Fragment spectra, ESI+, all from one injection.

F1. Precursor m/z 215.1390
70.0652=5[C4H8N+ pyrrolinium (proline/pyrrolidine immonium)] 72.0808=46[C4H10N+ valine immonium] 116.0705=100[C5H10NO2+ from *N1CCCC1C(=O)O] 215.1387=25[precursor]
-> Neutral formula C10H18N2O3 ([M+H]+); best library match Valylproline, SMILES CC(C)C(N)C(=O)N1CCCC1C(=O)O. Class: Carboxylic acids and derivatives. RT = 7.1 min

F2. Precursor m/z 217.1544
57.0338=5[C3H5O+] 84.0807=39[C5H10N+] 129.1023=100[C6H13N2O+] 140.1072=23[C8H14NO+] 144.1019=50[C7H14NO2+] 154.1223=5[C9H16NO+] 161.1287=19[C7H17N2O2+] 167.1182=13[C9H15N2O+] 168.1015=6[C9H14NO2+] 185.1293=12[C9H17N2O2+] 199.1431=8[C10H19N2O2+] 200.1284=22[C10H18NO3+] 217.1542=96[precursor]
-> C10H21N2O3+; most likely C10H20N2O3 as [M+H]+. No structure assigned. Likely class: Carboxylic acids and derivatives. RT = 6.9 min

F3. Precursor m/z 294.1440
84.0444=7[C4H6NO+] 120.0808=92[C8H10N+] 130.0498=31[C5H8NO3+] 137.0791=4 147.0764=100[C5H11N2O3+] 165.1024=9[C9H13N2O+] 183.0849=5 235.0777=6 235.1435=9 248.1108=9 277.1179=14[C14H17N2O4+] 294.1421=34[precursor]
-> Level 3: C14H19N3O4 | [M+H]+ | Phe-Gln or isomer | NC(=O)CCC(NC(=O)C(N)Cc1ccccc1)C(=O)O. RT = 7.2 min

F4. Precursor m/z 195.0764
125.0709=70[C6H9N2O+] 153.0658=23[C7H9N2O2+] 195.0763=100[precursor]
-> Composition C9H11N2O3+; not identified further. RT = 7.0 min

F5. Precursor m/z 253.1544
67.0542=1[C5H7+] 85.0648=9[C5H9O+] 123.0917=15[C7H11N2+] 127.0500=1[C5H7N2O2+] 137.0458=5 182.0789=1 207.1488=5[C12H19N2O+] 235.1081=3 235.1449=1[C13H19N2O2+] 253.1541=100[precursor]
-> Composition C13H21N2O3+; not identified further. RT = 6.9 min

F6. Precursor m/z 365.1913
86.0964=11[C5H12N+] 164.1074=17[C10H14NO+] 166.1230=13[C10H16NO+] 182.1176=4[C10H16NO2+] 200.1283=28[C10H18NO3+] 210.1133=7 218.1385=8[C10H20NO4+] 243.1338=5[C11H19N2O4+] 283.1663=5 293.1503=12[C15H21N2O4+] 311.1601=100[C15H23N2O5+] 329.1706=25[C15H25N2O6+] 347.1815=11[C15H27N2O7+]
-> C15H29N2O8+; most likely C15H28N2O8 as [M+H]+. No structure assigned. RT = 7.0 min

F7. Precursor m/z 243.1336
82.0651=37[C5H8N+] 99.0440=10[C5H7O2+] 124.0757=60[C7H10NO+] 127.0503=9[C5H7N2O2+] 128.0705=22[C6H10NO2+] 138.0913=25[C8H12NO+] 141.1023=60[C7H13N2O+] 164.0713=9[C9H10NO2+] 169.0971=26[C8H13N2O2+] 170.0810=8[C8H12NO3+] 187.1076=100[C8H15N2O3+] 197.1294=23[C10H17N2O2+] 225.0876=42 225.1236=22[C11H17N2O3+]
-> C11H19N2O4+; most likely C11H18N2O4 as [M+H]+. No structure assigned. Likely class: Carboxylic acids and derivatives. RT = 7.1 min

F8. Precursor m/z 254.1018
114.0662=3 121.0843=4 122.0599=4[C7H8NO+] 139.0864=4 164.0704=3[C9H10NO2+] 168.0659=2[C8H10NO3+] 172.0756=3[C11H10NO+] 188.0708=3[C11H10NO2+] 206.0818=2[C11H12NO3+] 208.0960=3[C11H14NO3+] 218.0816=5[C12H12NO3+] 236.0909=10[C12H14NO4+] 236.1280=3 254.1019=100[precursor]
-> Composition C12H16NO5+; not identified further. RT = 7.1 min

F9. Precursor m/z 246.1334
86.0964=19[C5H12N+] 88.0393=6[C3H6NO2+] 131.0577=24 132.1019=7[C6H14NO2+] 182.1175=17[C10H16NO2+] 190.0709=9[C7H12NO5+] 200.1280=100[C10H18NO3+] 210.1124=4[C11H16NO3+] 218.1386=19[C10H20NO4+] 228.1228=56[C11H18NO4+] 246.1335=69[precursor]
-> Composition C11H20NO5+; not identified further. Likely class: Carboxylic acids and derivatives. RT = 7.0 min

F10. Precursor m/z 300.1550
70.0652=16[C4H8N+] 140.0706=9[C7H10NO2+] 158.0813=9[C7H12NO3+] 209.0922=7[C10H13N2O3+] 237.1232=15[C12H17N2O3+] 255.1333=5[C12H19N2O4+] 265.1183=18[C13H17N2O4+] 282.1447=10[C13H20N3O4+] 283.1288=100[C13H19N2O5+]
-> C13H22N3O5+; most likely C13H21N3O5 as [M+H]+. No structure assigned. RT = 6.9 min

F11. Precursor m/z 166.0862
67.0543=6[C5H7+] 106.0651=29[C7H8N+] 120.0809=13[C8H10N+] 124.0769=3 138.0553=12[C7H8NO2+] 140.0343=4 142.9675=4 142.9789=4 148.0394=4 148.0762=4[C9H10NO+] 166.0862=100[precursor]
-> Composition C9H12NO2+; not identified further. RT = 7.0 min

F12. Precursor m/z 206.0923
108.0444=4[C6H6NO+] 112.0505=94[C4H6N3O+] 122.0600=17[C7H8NO+] 150.0551=5[C8H8NO2+] 163.0740=4 163.0869=5[C9H11N2O+] 164.0819=33[C8H10N3O+] 165.0659=5[C8H9N2O2+] 178.0972=5[C9H12N3O+] 206.0928=100[precursor]
-> Tentative composition C10H12N3O2+. RT = 7.1 min

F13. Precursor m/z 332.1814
72.0808=79[C4H10N+] 171.1492=100[C9H19N2O+] 199.1441=39[C10H19N2O2+] 233.1121=16
-> C14H26N3O6+; most likely C14H25N3O6 as [M+H]+. No structure assigned. RT = 6.9 min.
Chance of each structure for C14H25N3O6 [M+H]+: Val-Val-Asp, CC(C)C(N)C(=O)NC(C(=O)NC(CC(=O)O)C(=O)O)C(C)C (0.48); something else (0.52)

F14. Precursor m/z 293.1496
87.0440=61[C4H7O2+] 146.0601=10[C9H8NO+] 146.1176=5[C7H16NO2+] 148.0391=8[C8H6NO2+] 216.0657=3[C12H10NO3+] 234.0759=21[C12H12NO4+] 293.1492=100[precursor]
-> C15H21N2O4+; most likely C15H21N2O4 as [M]+. No structure assigned. RT = 7.0 min.
Chance of each structure for C15H21N2O4 [M]+: C[N+](C)(C)CCOC(=O)CC1(O)C(=O)Nc2ccccc21 (in silico) (0.23); something else (0.77)

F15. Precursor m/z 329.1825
72.0808=73[C4H10N+] 100.0756=100[C5H10NO+] 116.0705=52[C5H10NO2+] 169.0967=16[C8H13N2O2+] 171.1489=25[C9H19N2O+] 186.1232=10[C8H16N3O2+] 196.0602=17[C9H10NO4+] 197.0919=25[C9H13N2O3+] 213.1599=22[C11H21N2O2+] 214.1187=74[C9H16N3O3+] 230.1133=11[C9H16N3O4+] 230.1854=15[C11H24N3O2+] 312.1536=11 312.2265=10
-> C14H25N4O5+; most likely C14H24N4O5 as [M+H]+. No structure assigned. Likely class: Polypeptides. RT = 7.1 min.
Chance of each structure for C14H24N4O5 [M+H]+: Val-Asn-Pro, CC(C)C(N)C(=O)NC(CC(N)=O)C(=O)N1CCCC1C(=O)O (0.53); something else (0.47)

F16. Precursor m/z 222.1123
70.0652=1[C4H8N+] 107.0491=15[C7H7O+] 107.0729=1 116.0706=19[C5H10NO2+] 194.1178=2[C11H16NO2+] 222.1125=100[precursor]
-> C12H16NO3+; most likely C12H15NO3 as [M+H]+. No structure assigned. Likely class: Carboxylic acids and derivatives. RT = 6.9 min

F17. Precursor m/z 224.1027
112.0505=29[C4H6N3O+] 164.0818=10[C8H10N3O+] 199.0444=5 206.0926=100[C10H12N3O2+]
-> C10H14N3O3+; most likely C10H13N3O3 as [M+H]+. No structure assigned. RT = 7.1 min

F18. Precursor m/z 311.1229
84.0443=25[C4H6NO+] 102.0550=12[C4H8NO2+] 107.0489=8 136.0759=45[C8H10NO+] 138.0655=7 139.0739=12 165.0545=17[C9H9O3+] 178.0858=10 182.0811=93[C9H12NO3+] 236.1394=29 247.1076=100[C13H15N2O3+] 281.1126=7 293.1126=66[C14H17N2O5+] 311.1267=24[precursor]
-> C14H18N2O6, [M+H]+: alpha-Glutamyl-Tyrosine or an isomer (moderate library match). c1cc(O)ccc1CC(N=C(O)C(N)CCC(=O)O)C(=O)O. RT = 7.2 min

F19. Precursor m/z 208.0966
124.0393=78[C6H6NO2+] 162.0914=18[C10H12NO+] 190.0863=13[C11H12NO2+] 208.0967=100[precursor]
-> Composition C11H14NO3+; not identified further. RT = 7.0 min

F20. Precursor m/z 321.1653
86.0964=8[C5H12N+] 141.0659=5[C6H9N2O2+] 154.0494=4[C7H8NO3+] 164.1074=22[C10H14NO+] 182.1170=6[C10H16NO2+] 190.0708=4[C7H12NO5+] 199.1087=4 200.1283=17[C10H18NO3+] 239.1398=6[C12H19N2O3+] 267.1338=100[C13H19N2O4+] 285.1450=16[C13H21N2O5+] 303.1563=9
-> C13H25N2O7+; most likely C13H24N2O7 as [M+H]+. No structure assigned. RT = 7.2 min

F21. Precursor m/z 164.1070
95.0603=2 107.0729=2 120.0808=9[C8H10N+] 136.0758=30[C8H10NO+] 164.1070=100[precursor]
-> Composition C10H14NO+; not identified further. RT = 6.9 min

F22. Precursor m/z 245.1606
60.0559=1 70.0651=4[C4H8N+] 112.0868=3[C5H10N3+] 113.0709=3[C5H9N2O+] 114.1024=1[C5H12N3+] 115.0865=5[C5H11N2O+] 116.0706=4[C5H10NO2+] 158.0924=13[C6H12N3O2+ from *C(CCCN=C(N)N)C(=O)O] 175.1190=12[C6H15N4O2+ from *NC(CCCN=C(N)N)C(=O)O] 185.1284=7[C9H17N2O2+] 186.1125=14[C9H16NO3+ from *CCCC(NC(=O)CCC)C(=O)O] 227.1519=2 228.1342=17[C10H18N3O3+] 245.1607=100[precursor]
-> [M+H]+, C10H20N4O3, O=C(CCC)NC(CCCN=C(N)N)C(=O)O, C4:0 N-Acyl Arginine [level 2]. RT = 7.1 min

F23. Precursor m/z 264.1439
86.0964=12[C5H12N+] 131.0577=8 132.1020=7[C6H14NO2+] 182.1175=7[C10H16NO2+] 190.0712=5[C7H12NO5+] 200.1280=67[C10H18NO3+] 218.1385=24[C10H20NO4+] 228.1229=40[C11H18NO4+] 246.1334=100[C11H20NO5+]
-> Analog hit: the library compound | CC(C)CC(NC(C=O)C(O)C(O)C(O)CO)C(=O)O | [M+H]+ | delta -30.0106 | -CH2O. Likely C11H21NO6, observed as [M+H]+. The formula is firmer than the structure. RT = 6.9 min

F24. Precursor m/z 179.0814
123.0916=9[C7H11N2+] 124.0757=5[C7H10NO+] 136.0631=73[C7H8N2O+•] 147.0552=8[C8H7N2O+] 151.0865=69[C8H11N2O+] 152.0705=6[C8H10NO2+] 161.0708=5[C9H9N2O+] 164.0579=27[C8H8N2O2+•] 179.0813=100[precursor]
-> Composition C9H11N2O2+; not identified further. RT = 7.1 min

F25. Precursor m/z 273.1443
70.0651=3[C4H8N+] 113.0599=3[C6H9O2+] 128.0706=2[C6H10NO2+] 177.1026=3[C10H13N2O+] 219.1128=14[C12H15N2O2+] 227.1388=2[C11H19N2O3+] 227.1763=2 237.1233=16[C12H17N2O3+] 255.0747=4 255.1337=22[C12H19N2O4+] 273.1444=100[precursor]
-> Composition C12H21N2O5+; not identified further. RT = 7.0 min

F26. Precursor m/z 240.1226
112.0392=5[C5H6NO2+] 112.0759=4[C6H10NO+] 126.0915=9[C7H12NO+] 140.0343=100[C6H6NO3+] 167.0703=9[C9H11O3+] 181.0970=5 204.1021=6[C12H14NO2+] 222.0762=7 222.1125=7[C12H16NO3+] 222.1310=5 240.1198=45
-> C12H18NO4+; most likely C12H17NO4 as [M+H]+. No structure assigned. RT = 7.1 min

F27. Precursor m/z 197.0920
70.0652=8[C4H8N+] 112.0866=13 119.0602=6[C7H7N2+] 126.0661=11 131.0604=11[C8H7N2+] 133.0760=12[C8H9N2+] 149.0705=6[C8H9N2O+] 151.0863=11[C8H11N2O+] 153.0770=6 154.0610=8 161.0710=9[C9H9N2O+] 179.0813=86[C9H11N2O2+] 182.0434=20 197.0925=100[precursor]
-> Composition C9H13N2O3+; not identified further. RT = 7.1 min

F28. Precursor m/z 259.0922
57.0338=8[C3H5O+] 72.0808=40[C4H10N+] 84.0808=24[C5H10N+] 114.0915=64[C6H12NO+] 115.0389=9[C5H7O3+] 127.0500=100[C5H7N2O2+] 133.0492=14[C5H9O4+] 152.0570=16[C7H8N2O2+•] 160.0602=9[C6H10NO4+] 213.0694=34 213.1598=20 216.0324=9 217.2582=10 241.1180=26
-> C10H15N2O6+; most likely C10H14N2O6 as [M+H]+. No structure assigned. RT = 6.9 min

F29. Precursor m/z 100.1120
55.0546=55[C4H7+] 56.0499=6[C3H6N+] 58.9980=5 59.0494=5 72.0808=6[C4H10N+] 77.0083=6 83.0855=100[C6H11+] 100.1120=42[precursor]
-> Composition C6H14N+; not identified further. Likely class: Organonitrogen compounds. RT = 7.1 min

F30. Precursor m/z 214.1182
70.0653=2[C4H8N+] 82.0652=9[C5H8N+] 92.0813=2 141.0004=6 142.0865=3[C7H12NO2+] 158.0270=4 168.0657=3[C8H10NO3+] 168.1135=7[C8H14N3O+] 178.0501=3 186.0761=2 196.0600=3 196.1084=31[C9H14N3O2+] 196.1338=2 214.1185=100[precursor]
-> Composition C9H16N3O3+; not identified further. RT = 6.9 min

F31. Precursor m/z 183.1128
55.0545=3[C4H7+] 56.0498=3[C3H6N+] 83.0604=25[C4H7N2+] 96.0442=3[C5H6NO+] 98.0600=3[C5H8NO+] 100.0757=28[C5H10NO+] 101.0596=8[C5H9O2+] 113.9636=6 123.0917=14[C7H11N2+] 124.0757=47[C7H10NO+] 141.1023=11[C7H13N2O+] 142.0502=3 165.1025=3[C9H13N2O+] 183.1128=100[precursor]
-> Composition C9H15N2O2+; not identified further. RT = 7.1 min

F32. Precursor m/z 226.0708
101.0596=7[C5H9O2+] 115.0864=13 126.0550=15[C6H8NO2+] 127.0384=6[C6H7O3+] 141.9773=8[C4NO5+] 152.0706=39[C8H10NO2+] 180.0654=46[C9H10NO3+] 198.0760=100[C9H12NO4+] 208.0595=5[C10H10NO4+] 208.0940=9 209.0912=7 226.0721=41[precursor]
-> Composition C10H12NO5+; not identified further. RT = 7.2 min

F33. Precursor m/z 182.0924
94.0651=4[C6H8N+] 116.9660=2 136.0868=11[C7H10N3+] 139.9821=4 154.0974=23[C7H12N3O+] 156.9973=1 164.0702=1 182.0923=100[precursor]
-> C8H12N3O2+; most likely C8H11N3O2 as [M+H]+. No structure assigned. RT = 7.1 min

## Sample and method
Species: Homo sapiens
Preparation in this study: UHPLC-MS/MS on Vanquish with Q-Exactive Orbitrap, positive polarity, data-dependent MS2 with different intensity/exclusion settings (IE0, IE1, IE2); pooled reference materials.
Sample metadata: treatment: omnivore diet; extract: lyophilized; material: stool; method: LC-MS/MS positive, data-dependent MS2 setting IE1
Title: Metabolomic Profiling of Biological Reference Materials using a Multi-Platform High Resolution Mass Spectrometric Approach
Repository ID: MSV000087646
